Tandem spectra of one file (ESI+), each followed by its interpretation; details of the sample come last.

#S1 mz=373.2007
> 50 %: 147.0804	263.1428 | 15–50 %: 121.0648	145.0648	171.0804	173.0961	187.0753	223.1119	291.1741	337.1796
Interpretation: The ion is C22H29O5+. It comes off at 3.8 min.
Peak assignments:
121.0648: C8H9O+
145.0648: C10H9O+
147.0804: C10H11O+
171.0804: C12H11O+
173.0961: C12H13O+
187.0753: C12H11O2+
223.1119: C16H15O+
263.1428: C19H19O+
291.1741: C21H23O+ loss of CH6O4
337.1796: C22H25O3+ loss of 2 H2O

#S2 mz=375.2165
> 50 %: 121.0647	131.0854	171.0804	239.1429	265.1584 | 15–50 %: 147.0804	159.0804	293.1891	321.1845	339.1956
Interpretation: C22H31O5+; most likely C22H30O5 as [M+H]+. No structure assigned. Likely class: Steroids and steroid derivatives. It comes off at 3.6 min.
Possible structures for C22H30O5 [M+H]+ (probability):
8% CC(O)C(=O)C1(O)CCC2C3CCC4=CC(=O)C=CC4(C)C3C(O)CC21C
7% Bendigole D, CC(C(=O)O)C1CCC2C3C(O)CC4=CC(=O)C=CC4(C)C3CC(O)C12C
4% CC12C=CC(=O)C=C1CC(O)C1C2CCC2(C)C1CCC2(O)CCC(=O)O
3% CC12C=CC(=O)C=C1CCC1C2C(O)CC2(C)C(C(O)C(=O)CO)CCC12
78% something else
Peak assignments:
121.0647: C8H9O+
131.0854: C10H11+
147.0804: C10H11O+
159.0804: C11H11O+
171.0804: C12H11O+
239.1429: C17H19O+
265.1584: C19H21O+
293.1891: C21H25O+ loss of CH6O4
321.1845: C22H25O2+ loss of 3 H2O
339.1956: C22H27O3+ loss of 2 H2O

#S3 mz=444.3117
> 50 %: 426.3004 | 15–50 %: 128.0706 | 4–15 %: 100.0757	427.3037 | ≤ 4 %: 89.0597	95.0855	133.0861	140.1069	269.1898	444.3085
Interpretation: C27H42NO4+; most likely C27H41NO4 as [M+H]+. No structure assigned. It comes off at 4.0 min.
Peak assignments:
100.0757: C5H10NO+
128.0706: C6H10NO2+
426.3004: C27H40NO3+ loss of H2O
444.3085: C27H42NO4+ (precursor)

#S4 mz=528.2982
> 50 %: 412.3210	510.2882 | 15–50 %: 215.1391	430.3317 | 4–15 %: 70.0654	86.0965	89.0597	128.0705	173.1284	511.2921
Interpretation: C27H46NO7S+; most likely C27H45NO7S as [M+H]+. No structure assigned. It comes off at 3.4 min.
Peak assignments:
70.0654: C4H8N+
86.0965: C5H12N+
128.0705: C6H10NO2+
430.3317: C27H44NO3+ loss of H2O4S
510.2882: C27H44NO6S+ loss of H2O

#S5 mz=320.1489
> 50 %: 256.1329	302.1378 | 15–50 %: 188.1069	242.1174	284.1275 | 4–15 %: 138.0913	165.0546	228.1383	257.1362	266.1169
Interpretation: C17H22NO5+; most likely C17H21NO5 as [M+H]+. No structure assigned. It comes off at 3.6 min.
Peak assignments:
138.0913: C8H12NO+
165.0546: C9H9O3+
188.1069: C12H14NO+
228.1383: C15H18NO+ loss of C2H4O4
242.1174: C15H16NO2+ loss of C2H6O3
256.1329: C16H18NO2+ loss of CH2O2 + H2O
266.1169: C17H16NO2+ loss of 3 H2O
284.1275: C17H18NO3+ loss of 2 H2O
302.1378: C17H20NO4+ loss of H2O

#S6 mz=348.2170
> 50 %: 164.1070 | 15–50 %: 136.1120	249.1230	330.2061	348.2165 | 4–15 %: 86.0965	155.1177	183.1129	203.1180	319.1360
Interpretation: The ion is C20H30NO4+. It comes off at 2.9 min.
Peak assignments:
86.0965: C5H12N+
136.1120: C9H14N+
164.1070: C10H14NO+
330.2061: C20H28NO3+ loss of H2O
348.2165: C20H30NO4+ (precursor)

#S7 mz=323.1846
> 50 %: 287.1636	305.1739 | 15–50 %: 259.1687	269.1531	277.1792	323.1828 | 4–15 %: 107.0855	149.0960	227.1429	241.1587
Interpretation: C18H27O5+; most likely C18H26O5 as [M+H]+. No structure assigned. It comes off at 4.2 min.
Peak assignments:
107.0855: C8H11+
149.0960: C10H13O+
227.1429: C16H19O+ loss of C2H8O4
241.1587: C17H21O+ loss of CH6O4
259.1687: C17H23O2+ loss of CH2O2 + H2O
269.1531: C18H21O2+ loss of 3 H2O
277.1792: C17H25O3+ loss of CH2O2
287.1636: C18H23O3+ loss of 2 H2O
305.1739: C18H25O4+ loss of H2O
323.1828: C18H27O5+ (precursor)

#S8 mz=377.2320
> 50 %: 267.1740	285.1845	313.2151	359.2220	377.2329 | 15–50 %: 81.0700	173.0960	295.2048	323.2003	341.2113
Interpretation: C22H33O5+; most likely C22H32O5 as [M+H]+. No structure assigned. It comes off at 3.8 min.
Possible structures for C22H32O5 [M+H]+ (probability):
9% CC(C(=O)O)C1CCC2C3=CC(=O)C4CC(O)C(O)CC4(C)C3CCC21C (in silico)
7% CC1C(=O)OC2CC3C4CC(=O)C5(O)CC(O)CCC5(C)C4CCC3(C)C21
4% CC(C(=O)O)C1CCC2C3C(O)C(=O)C4CC(=O)CCC4(C)C3CCC12C (in silico)
80% something else
Peak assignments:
81.0700: C6H9+
173.0960: C12H13O+
267.1740: C19H23O+
285.1845: C19H25O2+ loss of C3H8O3
295.2048: C21H27O+ loss of CH6O4
313.2151: C21H29O2+ loss of CH2O2 + H2O
323.2003: C22H27O2+ loss of 3 H2O
341.2113: C22H29O3+ loss of 2 H2O
359.2220: C22H31O4+ loss of H2O
377.2329: C22H33O5+ (precursor)

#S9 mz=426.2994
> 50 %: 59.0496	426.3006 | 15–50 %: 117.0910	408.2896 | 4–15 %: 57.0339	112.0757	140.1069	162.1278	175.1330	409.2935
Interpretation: The ion is C27H40NO3+. It comes off at 4.2 min.
Peak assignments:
57.0339: C3H5O+
59.0496: C3H7O+
112.0757: C6H10NO+
117.0910: C6H13O2+
140.1069: C8H14NO+
162.1278: C11H16N+
175.1330: C9H19O3+
408.2896: C27H38NO2+ loss of H2O
426.3006: C27H40NO3+ (precursor)

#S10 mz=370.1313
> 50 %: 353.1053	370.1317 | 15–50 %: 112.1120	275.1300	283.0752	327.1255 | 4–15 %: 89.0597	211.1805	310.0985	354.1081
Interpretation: Ion C19H21N3O3P+; neutral C19H20N3O3P, RDBE 12; structure open. It comes off at 3.7 min.
Peak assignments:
112.1120: C7H14N+
353.1053: C19H18N2O3P+ loss of NH3
370.1317: C19H21N3O3P+ (precursor)

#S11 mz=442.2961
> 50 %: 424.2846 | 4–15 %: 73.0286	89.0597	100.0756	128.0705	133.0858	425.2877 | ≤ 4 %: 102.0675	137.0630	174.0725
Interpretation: C27H40NO4+; most likely C27H39NO4 as [M+H]+. No structure assigned. It comes off at 3.8 min.
Peak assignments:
73.0286: C3H5O2+
100.0756: C5H10NO+
128.0705: C6H10NO2+
424.2846: C27H38NO3+ loss of H2O

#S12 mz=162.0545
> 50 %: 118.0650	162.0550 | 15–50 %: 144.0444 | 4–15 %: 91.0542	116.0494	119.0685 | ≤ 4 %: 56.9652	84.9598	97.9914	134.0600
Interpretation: [M+H]+ of Indole-3-carboxylic acid (C9H7NO2); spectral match. O=C(O)c1c[nH]c2ccccc12 No standard was run, so an isomer is possible. It comes off at 3.0 min.
Peak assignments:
91.0542: C7H7+ loss of C2HNO2
116.0494: C8H6N+ loss of CH2O2
118.0650: C8H8N+ loss of CO2
134.0600: C8H8NO+ loss of CO
144.0444: C9H6NO+ loss of H2O
162.0550: C9H8NO2+ (precursor)

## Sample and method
Organism: Homo sapiens
MS platform: Q Exactive
Study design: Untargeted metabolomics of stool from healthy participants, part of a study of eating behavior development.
Run details: material: stool; clinical group: healthy; method: C18 RP-UHPLC, Q Exactive, positive mode; extract: ethanol-water (9:1)
Data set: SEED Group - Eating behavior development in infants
